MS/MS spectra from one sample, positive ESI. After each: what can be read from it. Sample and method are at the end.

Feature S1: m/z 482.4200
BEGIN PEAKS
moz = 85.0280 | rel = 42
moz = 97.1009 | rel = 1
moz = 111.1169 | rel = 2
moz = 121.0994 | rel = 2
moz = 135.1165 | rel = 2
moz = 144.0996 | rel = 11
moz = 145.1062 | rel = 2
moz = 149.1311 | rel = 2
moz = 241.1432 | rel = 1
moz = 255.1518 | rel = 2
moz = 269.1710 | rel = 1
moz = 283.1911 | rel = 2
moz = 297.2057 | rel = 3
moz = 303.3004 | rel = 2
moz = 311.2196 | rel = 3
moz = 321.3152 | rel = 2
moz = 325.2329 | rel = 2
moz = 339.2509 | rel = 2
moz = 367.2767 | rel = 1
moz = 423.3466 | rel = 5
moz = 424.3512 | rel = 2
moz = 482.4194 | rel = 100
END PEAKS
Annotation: Lipid: CAR 22:1 (C29H55NO4, [M+H]+). Double-bond position and branching are not determined. Retention time: 527 s.
Annotated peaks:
  85.0280 C4H5O2+
  121.0994 C9H13+
  144.0996 C7H14NO2+
  297.2057 C17H29O4+
  303.3004 C22H39+
  311.2196 C18H31O4+
  325.2329 C19H33O4+
  339.2509 C20H35O4+
  482.4194 precursor

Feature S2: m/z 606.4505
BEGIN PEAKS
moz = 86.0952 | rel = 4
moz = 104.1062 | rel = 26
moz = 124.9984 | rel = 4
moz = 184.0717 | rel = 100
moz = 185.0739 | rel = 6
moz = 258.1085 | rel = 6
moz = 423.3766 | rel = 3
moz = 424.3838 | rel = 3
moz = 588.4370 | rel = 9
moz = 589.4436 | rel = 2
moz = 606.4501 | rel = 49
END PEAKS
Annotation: Lipid: LPC 24:1 (C32H64NO7P, [M+H]+). Double-bond position and branching are not determined. Retention time: 549 s.
Annotated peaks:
  86.0952 C5H12N+
  104.1062 C5H14NO+
  124.9984 C2H6O4P+
  588.4370 C32H63NO6P+ (H2O lost)
  606.4501 precursor

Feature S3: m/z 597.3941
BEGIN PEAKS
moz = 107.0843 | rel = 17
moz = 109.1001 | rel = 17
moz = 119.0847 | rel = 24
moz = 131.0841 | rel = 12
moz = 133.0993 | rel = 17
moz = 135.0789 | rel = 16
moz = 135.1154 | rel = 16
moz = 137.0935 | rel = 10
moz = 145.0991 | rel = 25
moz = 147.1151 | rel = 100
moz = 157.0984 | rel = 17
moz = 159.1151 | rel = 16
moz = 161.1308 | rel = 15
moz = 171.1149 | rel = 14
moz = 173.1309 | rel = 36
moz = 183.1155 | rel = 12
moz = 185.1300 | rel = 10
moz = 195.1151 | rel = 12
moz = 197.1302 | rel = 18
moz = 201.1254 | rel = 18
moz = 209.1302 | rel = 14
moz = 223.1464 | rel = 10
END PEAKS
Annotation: Composition C40H53O4+; not identified further. Likely class: Prenol lipids. Retention time: 552 s.
Annotated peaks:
  107.0843 C8H11+
  109.1001 C8H13+
  119.0847 C9H11+
  131.0841 C10H11+
  133.0993 C10H13+
  135.0789 C9H11O+
  135.1154 C10H15+
  145.0991 C11H13+
  147.1151 C11H15+
  159.1151 C12H15+
  161.1308 C12H17+
  171.1149 C13H15+
  173.1309 C13H17+
  183.1155 C14H15+
  185.1300 C14H17+
  195.1151 C15H15+
  197.1302 C15H17+
  201.1254 C14H17O+
  209.1302 C16H17+
  223.1464 C17H19+

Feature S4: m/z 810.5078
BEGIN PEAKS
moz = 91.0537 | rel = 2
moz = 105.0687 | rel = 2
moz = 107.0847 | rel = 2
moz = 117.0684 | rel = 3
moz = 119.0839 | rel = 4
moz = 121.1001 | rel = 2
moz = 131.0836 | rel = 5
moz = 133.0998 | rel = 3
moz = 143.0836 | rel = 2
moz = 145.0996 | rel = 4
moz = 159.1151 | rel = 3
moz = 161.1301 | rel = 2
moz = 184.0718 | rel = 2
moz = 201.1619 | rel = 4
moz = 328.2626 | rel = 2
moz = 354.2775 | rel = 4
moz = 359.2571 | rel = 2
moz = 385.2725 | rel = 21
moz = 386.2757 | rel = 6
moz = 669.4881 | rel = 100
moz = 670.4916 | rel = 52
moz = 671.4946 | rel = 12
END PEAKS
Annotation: Lipid: PE 42:11 (C47H72NO8P, [M+H]+). Only the total of carbons and double bonds is known. Retention time: 584 s.
Annotated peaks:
  119.0839 C9H11+
  131.0836 C10H11+
  201.1619 C15H21+
  354.2775 C24H36NO+
  670.4916 C41H69NO4P+

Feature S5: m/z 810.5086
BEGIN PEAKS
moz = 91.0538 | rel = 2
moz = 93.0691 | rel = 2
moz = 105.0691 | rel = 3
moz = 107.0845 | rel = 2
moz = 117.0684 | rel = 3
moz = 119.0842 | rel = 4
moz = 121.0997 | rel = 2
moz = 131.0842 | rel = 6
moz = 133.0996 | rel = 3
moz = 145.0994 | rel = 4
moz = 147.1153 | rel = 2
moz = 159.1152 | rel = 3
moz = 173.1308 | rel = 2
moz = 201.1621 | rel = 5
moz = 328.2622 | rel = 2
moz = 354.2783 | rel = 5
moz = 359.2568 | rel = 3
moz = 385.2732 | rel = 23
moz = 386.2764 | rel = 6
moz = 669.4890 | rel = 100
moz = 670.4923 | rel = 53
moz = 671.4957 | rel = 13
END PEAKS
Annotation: Lipid: PE 42:11 (C47H72NO8P, [M+H]+). Retention time: 585 s.
Annotated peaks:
  119.0842 C9H11+
  131.0842 C10H11+
  201.1621 C15H21+
  354.2783 C24H36NO+
  670.4923 C41H69NO4P+

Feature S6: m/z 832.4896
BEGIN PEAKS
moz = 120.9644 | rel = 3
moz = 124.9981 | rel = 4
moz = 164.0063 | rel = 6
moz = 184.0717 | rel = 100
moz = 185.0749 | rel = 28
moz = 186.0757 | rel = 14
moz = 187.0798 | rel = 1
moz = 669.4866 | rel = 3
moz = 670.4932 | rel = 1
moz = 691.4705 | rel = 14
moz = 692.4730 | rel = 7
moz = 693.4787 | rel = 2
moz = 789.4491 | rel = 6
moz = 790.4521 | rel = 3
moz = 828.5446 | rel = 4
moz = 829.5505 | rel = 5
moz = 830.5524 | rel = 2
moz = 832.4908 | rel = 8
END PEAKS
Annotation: Composition C47H72NNaO8P+; not identified further. Likely class: Glycerophospholipids. This ion alone may not settle the call. Retention time: 587 s.
Annotated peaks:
  164.0063 C2H8NNaO4P+
  832.4908 precursor

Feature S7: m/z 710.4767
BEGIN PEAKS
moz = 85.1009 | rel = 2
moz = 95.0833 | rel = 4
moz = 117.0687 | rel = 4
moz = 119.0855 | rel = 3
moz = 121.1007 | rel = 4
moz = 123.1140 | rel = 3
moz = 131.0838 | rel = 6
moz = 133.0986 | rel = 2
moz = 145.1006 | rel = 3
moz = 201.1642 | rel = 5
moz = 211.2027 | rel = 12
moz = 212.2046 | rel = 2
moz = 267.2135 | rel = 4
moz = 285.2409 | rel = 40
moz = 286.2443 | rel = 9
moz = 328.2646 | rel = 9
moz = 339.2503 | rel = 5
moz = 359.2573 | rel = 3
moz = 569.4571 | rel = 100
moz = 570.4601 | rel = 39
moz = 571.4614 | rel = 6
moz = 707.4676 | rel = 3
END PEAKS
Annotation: Fragments are those of a phosphatidylethanolamine. Mass fits PE 34:5, C39H68NO8P, as [M+H]+. Sum composition; the individual chains are not resolved. Retention time: 589 s.
Annotated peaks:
  131.0838 C10H11+
  211.2027 C14H27O+
  285.2409 C17H33O3+
  339.2503 C20H35O4+

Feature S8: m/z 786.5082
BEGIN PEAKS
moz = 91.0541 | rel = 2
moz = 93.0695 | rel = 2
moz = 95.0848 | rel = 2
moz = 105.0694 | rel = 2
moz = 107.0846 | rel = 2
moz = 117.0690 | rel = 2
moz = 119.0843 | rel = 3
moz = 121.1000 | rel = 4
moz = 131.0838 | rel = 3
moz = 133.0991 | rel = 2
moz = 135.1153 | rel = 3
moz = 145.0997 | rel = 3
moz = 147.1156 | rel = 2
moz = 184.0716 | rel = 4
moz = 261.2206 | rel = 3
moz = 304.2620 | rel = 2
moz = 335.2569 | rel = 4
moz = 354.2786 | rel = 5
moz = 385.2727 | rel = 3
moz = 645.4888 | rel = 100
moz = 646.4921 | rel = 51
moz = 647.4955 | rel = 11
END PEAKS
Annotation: PE 40:9, C45H72NO8P, [M+H]+; phosphatidylethanolamine by its class-specific fragments. Retention time: 593 s.
Annotated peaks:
  121.1000 C9H13+
  335.2569 C21H35O3+
  354.2786 C24H36NO+
  646.4921 C39H69NO4P+

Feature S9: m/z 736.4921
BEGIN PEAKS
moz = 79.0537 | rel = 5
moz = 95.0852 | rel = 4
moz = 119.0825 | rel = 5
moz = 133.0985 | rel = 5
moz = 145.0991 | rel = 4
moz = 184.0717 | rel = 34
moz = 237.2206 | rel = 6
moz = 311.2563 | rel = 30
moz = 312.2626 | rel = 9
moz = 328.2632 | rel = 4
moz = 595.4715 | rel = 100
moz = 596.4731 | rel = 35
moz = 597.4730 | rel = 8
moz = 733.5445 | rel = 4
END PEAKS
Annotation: Composition C41H71NO8P+; not identified further. Likely class: Glycerophospholipids. Retention time: 597 s.
Annotated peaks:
  79.0537 C6H7+
  145.0991 C11H13+
  237.2206 C16H29O+
  311.2563 C19H35O3+
  328.2632 C22H34NO+
  595.4715 C39H63O4+

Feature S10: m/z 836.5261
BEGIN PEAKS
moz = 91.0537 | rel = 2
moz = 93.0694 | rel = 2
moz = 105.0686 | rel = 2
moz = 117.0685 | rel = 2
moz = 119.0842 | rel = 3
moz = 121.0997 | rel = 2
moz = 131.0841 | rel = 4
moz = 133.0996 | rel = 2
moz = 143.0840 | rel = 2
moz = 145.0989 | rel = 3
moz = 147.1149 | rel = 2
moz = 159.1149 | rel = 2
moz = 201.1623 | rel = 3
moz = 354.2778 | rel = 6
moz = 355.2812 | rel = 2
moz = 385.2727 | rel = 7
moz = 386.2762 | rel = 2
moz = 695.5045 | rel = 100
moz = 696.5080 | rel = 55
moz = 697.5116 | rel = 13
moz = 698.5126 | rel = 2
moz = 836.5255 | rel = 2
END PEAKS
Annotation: [M+H]+ of PE 44:12, C49H74NO8P (rule-based lipid annotation). Retention time: 597 s.
Annotated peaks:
  354.2778 C24H36NO+

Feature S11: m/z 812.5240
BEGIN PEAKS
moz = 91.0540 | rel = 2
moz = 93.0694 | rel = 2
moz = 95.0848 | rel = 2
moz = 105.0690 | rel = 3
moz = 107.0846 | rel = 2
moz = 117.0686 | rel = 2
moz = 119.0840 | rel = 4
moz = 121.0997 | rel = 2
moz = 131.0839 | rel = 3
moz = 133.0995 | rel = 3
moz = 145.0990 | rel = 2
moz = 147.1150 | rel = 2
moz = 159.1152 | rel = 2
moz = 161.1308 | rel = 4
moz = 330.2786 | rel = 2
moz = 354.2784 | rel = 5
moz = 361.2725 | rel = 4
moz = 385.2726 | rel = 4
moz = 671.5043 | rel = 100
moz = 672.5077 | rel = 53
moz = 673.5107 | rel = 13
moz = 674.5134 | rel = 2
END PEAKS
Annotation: Fragments are those of a phosphatidylethanolamine. Mass fits PE 42:10, C47H74NO8P, as [M+H]+. Sum composition; the individual chains are not resolved. Retention time: 601 s.
Annotated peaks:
  119.0840 C9H11+
  354.2784 C24H36NO+
  672.5077 C41H71NO4P+

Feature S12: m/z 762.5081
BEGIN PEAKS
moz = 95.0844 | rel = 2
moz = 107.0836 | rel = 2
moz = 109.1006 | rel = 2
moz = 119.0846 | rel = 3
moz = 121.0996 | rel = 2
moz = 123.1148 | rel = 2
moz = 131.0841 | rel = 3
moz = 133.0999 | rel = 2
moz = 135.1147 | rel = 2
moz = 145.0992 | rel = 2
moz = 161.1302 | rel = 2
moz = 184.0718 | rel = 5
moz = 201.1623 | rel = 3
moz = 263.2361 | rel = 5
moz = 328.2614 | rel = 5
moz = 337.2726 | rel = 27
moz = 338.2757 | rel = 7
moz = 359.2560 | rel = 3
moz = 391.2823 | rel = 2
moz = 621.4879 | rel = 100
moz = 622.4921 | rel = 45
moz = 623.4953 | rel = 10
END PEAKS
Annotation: PE 38:7, C43H72NO8P, [M+H]+; phosphatidylethanolamine by its class-specific fragments. Only the total of carbons and double bonds is known. Retention time: 603 s.
Annotated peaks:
  263.2361 C18H31O+
  328.2614 C22H34NO+
  337.2726 C21H37O3+

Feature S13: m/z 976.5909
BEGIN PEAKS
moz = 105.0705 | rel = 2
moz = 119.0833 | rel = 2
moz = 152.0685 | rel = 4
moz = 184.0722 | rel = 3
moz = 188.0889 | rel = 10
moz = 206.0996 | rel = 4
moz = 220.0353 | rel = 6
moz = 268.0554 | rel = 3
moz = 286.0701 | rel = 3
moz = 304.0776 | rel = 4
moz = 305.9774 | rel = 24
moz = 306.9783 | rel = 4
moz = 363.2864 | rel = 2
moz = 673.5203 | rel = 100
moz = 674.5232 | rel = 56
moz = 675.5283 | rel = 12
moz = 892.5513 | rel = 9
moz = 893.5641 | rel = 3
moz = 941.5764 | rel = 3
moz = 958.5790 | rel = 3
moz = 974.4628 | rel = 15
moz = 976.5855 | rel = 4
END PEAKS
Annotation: Not annotated. Retention time: 605 s.

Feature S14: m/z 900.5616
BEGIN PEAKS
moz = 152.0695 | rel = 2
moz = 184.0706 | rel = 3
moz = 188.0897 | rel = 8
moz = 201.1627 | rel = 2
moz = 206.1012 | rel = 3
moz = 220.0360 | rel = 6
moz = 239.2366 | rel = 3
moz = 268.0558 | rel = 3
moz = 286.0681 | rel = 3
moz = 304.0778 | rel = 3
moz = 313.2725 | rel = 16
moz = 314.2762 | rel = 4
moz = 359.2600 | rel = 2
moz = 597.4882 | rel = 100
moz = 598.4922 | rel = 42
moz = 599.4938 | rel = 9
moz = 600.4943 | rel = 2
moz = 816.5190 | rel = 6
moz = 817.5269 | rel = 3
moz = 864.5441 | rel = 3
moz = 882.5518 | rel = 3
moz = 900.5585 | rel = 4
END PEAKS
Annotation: C47H83NO13P+; most likely C47H82NO13P as [M+H]+. No structure assigned. Likely class: Glycerophospholipids. Retention time: 606 s.
Annotated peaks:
  188.0897 C8H14NO4+
  313.2725 C19H37O3+
  900.5585 precursor

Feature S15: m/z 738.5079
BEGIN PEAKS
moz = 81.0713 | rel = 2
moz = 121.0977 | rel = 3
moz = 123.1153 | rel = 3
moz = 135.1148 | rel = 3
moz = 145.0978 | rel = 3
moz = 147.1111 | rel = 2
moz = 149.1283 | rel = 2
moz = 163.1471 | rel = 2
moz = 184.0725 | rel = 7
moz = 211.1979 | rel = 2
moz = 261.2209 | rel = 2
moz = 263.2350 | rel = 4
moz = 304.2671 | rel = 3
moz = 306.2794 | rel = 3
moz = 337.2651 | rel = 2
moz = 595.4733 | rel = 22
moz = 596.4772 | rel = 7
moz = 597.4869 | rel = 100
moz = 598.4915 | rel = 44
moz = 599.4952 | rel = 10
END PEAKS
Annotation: Composition C41H73NO8P+; not identified further. Likely class: Glycerophospholipids. Retention time: 613 s.
Annotated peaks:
  263.2350 C18H31O+
  597.4869 C39H65O4+

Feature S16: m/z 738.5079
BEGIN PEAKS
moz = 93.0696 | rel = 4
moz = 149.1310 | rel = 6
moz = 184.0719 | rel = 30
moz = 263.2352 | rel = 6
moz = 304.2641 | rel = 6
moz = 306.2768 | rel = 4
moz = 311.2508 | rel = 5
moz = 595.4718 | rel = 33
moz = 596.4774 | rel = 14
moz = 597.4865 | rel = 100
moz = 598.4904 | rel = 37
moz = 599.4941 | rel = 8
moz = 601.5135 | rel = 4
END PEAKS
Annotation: Composition C41H73NO8P+; not identified further. Likely class: Glycerophospholipids. Retention time: 616 s.
Annotated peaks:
  149.1310 C11H17+
  263.2352 C18H31O+
  597.4865 C39H65O4+

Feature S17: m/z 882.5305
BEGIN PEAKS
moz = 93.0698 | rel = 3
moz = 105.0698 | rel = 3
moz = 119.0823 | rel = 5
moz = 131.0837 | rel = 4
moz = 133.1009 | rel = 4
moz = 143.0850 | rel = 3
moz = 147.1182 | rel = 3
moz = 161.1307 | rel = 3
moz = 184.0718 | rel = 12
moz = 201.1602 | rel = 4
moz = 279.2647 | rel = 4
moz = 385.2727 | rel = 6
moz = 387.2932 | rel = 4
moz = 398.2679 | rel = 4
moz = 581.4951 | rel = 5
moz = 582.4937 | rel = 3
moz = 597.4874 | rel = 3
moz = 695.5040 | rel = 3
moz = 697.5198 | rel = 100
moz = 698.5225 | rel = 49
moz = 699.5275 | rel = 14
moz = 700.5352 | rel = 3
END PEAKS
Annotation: PS 44:11, C50H76NO10P, [M+H]+; phosphatidylserine by its class-specific fragments. Retention time: 617 s.
Annotated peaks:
  131.0837 C10H11+
  133.1009 C10H13+
  279.2647 C19H35O+
  398.2679 C25H36NO3+

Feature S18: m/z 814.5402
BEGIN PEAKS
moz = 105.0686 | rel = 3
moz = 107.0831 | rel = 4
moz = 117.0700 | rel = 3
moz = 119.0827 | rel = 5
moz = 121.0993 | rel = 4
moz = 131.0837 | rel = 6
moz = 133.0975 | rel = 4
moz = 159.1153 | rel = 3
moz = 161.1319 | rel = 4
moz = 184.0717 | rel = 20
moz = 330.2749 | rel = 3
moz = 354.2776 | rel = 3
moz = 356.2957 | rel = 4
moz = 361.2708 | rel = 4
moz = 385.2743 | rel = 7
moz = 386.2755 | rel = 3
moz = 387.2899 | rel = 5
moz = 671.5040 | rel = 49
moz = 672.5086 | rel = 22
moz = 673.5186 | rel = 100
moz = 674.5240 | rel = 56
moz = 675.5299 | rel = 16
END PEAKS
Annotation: Composition C47H77NO8P+; not identified further. Likely class: Glycerophospholipids. Retention time: 617 s.
Annotated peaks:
  131.0837 C10H11+
  161.1319 C12H17+
  673.5186 C45H69O4+

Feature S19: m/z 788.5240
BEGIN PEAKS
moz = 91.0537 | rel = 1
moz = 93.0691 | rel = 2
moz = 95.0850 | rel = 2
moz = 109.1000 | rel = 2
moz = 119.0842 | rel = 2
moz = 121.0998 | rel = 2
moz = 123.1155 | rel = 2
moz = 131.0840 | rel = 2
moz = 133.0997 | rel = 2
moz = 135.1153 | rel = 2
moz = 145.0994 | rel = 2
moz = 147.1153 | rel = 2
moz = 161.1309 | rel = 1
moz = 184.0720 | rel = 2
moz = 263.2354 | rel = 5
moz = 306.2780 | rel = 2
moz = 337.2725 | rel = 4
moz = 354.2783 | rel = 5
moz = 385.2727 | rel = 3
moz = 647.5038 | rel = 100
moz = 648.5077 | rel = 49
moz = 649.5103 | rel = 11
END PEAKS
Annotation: phosphatidylethanolamine; PE 40:8; C45H74NO8P; [M+H]+. Sum composition; the individual chains are not resolved. Retention time: 621 s.
Annotated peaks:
  263.2354 C18H31O+
  337.2725 C21H37O3+
  354.2783 C24H36NO+

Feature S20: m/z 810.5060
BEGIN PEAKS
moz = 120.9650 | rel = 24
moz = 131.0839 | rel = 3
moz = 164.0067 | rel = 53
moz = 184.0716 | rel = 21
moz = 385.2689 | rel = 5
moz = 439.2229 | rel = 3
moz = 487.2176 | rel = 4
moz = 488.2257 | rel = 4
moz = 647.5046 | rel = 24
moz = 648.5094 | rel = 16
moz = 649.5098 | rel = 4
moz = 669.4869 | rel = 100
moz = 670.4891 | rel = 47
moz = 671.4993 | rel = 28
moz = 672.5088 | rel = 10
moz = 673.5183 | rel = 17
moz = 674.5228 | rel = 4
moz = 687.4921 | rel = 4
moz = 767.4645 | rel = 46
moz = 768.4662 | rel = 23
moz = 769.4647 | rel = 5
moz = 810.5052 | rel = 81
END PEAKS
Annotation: Unknown. Retention time: 622 s.

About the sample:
Source given for the study: food metagenome
Instrument: maXis
Preparation in this study: Standard ethanol extraction of food; C18 reversed-phase UHPLC; Bruker maXis Impact qTOF, positive polarity LC-MS/MS.
Run details: material: salmon w/o spice; extract: ethanol; method: C18 UHPLC, positive mode, maXis Impact
Project: GFOP - Food - plate25 complex mixed
